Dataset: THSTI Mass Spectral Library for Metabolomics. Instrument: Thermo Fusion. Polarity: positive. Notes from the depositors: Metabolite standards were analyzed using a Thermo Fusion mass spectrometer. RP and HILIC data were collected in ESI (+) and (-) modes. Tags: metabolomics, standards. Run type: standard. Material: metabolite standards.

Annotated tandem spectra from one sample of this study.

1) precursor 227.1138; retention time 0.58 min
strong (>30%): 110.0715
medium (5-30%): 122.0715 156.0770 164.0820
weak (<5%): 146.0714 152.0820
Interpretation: Level 2: Carnosine | C9H14N4O3 | [M+H]+ | NCCC(=O)NC(Cc1c[nH]cn1)C(=O)O. Belongs to Peptidomimetics.
Peak formulas, by exact mass: 110.0715 C5H8N3+ histidine immonium; 122.0715 C6H8N3+; 152.0820 C7H10N3O+ (loss of C2H5NO2); 156.0770 C6H10N3O2+ from *NC(Cc1c[nH]cn1)C(=O)O; 164.0820 C8H10N3O+ (loss of CH5NO2)

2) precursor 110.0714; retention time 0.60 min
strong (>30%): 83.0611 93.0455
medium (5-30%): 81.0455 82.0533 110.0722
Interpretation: Ion formula C5H8N3+; adduct and structure open. May be an in-source fragment. (p = 1.00).
Peak formulas, by exact mass: 81.0455 C4H5N2+ (loss of CH3N); 83.0611 C4H7N2+ (loss of HCN); 93.0455 C5H5N2+ (loss of NH3); 110.0722 C5H8N3+ precursor

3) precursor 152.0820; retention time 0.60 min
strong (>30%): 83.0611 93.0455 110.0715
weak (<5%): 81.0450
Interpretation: Ion formula C7H10N3O+; adduct and structure open. (p = 1.00).
Peak formulas, by exact mass: 83.0611 C4H7N2+ (loss of C3H3NO); 93.0455 C5H5N2+ (loss of C2H5NO); 110.0715 C5H8N3+ (loss of C2H2O)

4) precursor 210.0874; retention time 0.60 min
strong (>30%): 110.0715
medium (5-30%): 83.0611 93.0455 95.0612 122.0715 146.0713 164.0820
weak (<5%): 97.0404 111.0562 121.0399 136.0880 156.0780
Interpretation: Ion formula C9H12N3O3+; adduct and structure open. (p = 0.99).
Peak formulas, by exact mass: 83.0611 C4H7N2+; 93.0455 C5H5N2+; 95.0612 C5H7N2+; 110.0715 C5H8N3+; 111.0562 C5H7N2O+ (loss of C4H5NO2); 122.0715 C6H8N3+ (loss of C3H4O3); 146.0713 C8H8N3+ (loss of CH2O2 + H2O); 164.0820 C8H10N3O+ (loss of CH2O2)

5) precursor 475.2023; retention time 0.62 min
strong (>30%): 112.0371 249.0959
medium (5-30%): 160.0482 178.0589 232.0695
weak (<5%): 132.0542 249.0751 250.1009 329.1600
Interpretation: Ion formula C18H28N8NaO6+; adduct and structure open. This ion alone may not settle the call. (p = 0.98).
Peak formulas, by exact mass: 160.0482 C6H7N3NaO+; 178.0589 C6H9N3NaO2+; 232.0695 C9H11N3NaO3+; 249.0959 C9H14N4NaO3+; 329.1600 C15H22N4NaO3+

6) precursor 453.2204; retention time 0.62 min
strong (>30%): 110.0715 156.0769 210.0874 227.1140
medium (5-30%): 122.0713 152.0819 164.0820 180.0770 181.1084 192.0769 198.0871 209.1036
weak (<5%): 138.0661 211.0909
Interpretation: Ion formula C18H29N8O6+; adduct and structure open. Likely class: Peptidomimetics. (p = 1.00).
Peak formulas, by exact mass: 110.0715 C5H8N3+; 122.0713 C6H8N3+; 152.0819 C7H10N3O+; 156.0769 C6H10N3O2+; 164.0820 C8H10N3O+; 180.0770 C8H10N3O2+; 192.0769 C9H10N3O2+; 198.0871 C8H12N3O3+; 209.1036 C9H13N4O2+; 210.0874 C9H12N3O3+; 227.1140 C9H15N4O3+

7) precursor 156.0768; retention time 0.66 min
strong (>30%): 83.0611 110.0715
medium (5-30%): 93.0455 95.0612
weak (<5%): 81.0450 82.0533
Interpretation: C6H9N3O2, seen as [M+H]+. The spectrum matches histidine, NC(Cc1cnc[nH]1)C(=O)O (MSI level 2). (Organic acids and derivatives > Carboxylic acids and derivatives) May be an in-source fragment of 6.
Peak formulas, by exact mass: 83.0611 C4H7N2+ from *Cc1cnc[nH]1; 93.0455 C5H5N2+ (loss of CH5NO2); 95.0612 C5H7N2+ (loss of CH3NO2); 110.0715 C5H8N3+ histidine immonium

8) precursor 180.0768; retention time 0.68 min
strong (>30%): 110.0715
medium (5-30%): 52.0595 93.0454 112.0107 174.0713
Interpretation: Ion formula C8H10N3O2+; adduct and structure open. (p = 1.00).
Structure candidates for C8H11N3O3 [M+H-H2O]+, most likely first: 0.30 N-Acetylhistidine, CC(=O)NC(Cc1cnc[nH]1)C(=O)O; 0.70 none of these
Peak formulas, by exact mass: 93.0454 C5H5N2+ (loss of C3H5NO2); 110.0715 C5H8N3+ (loss of C3H2O2)
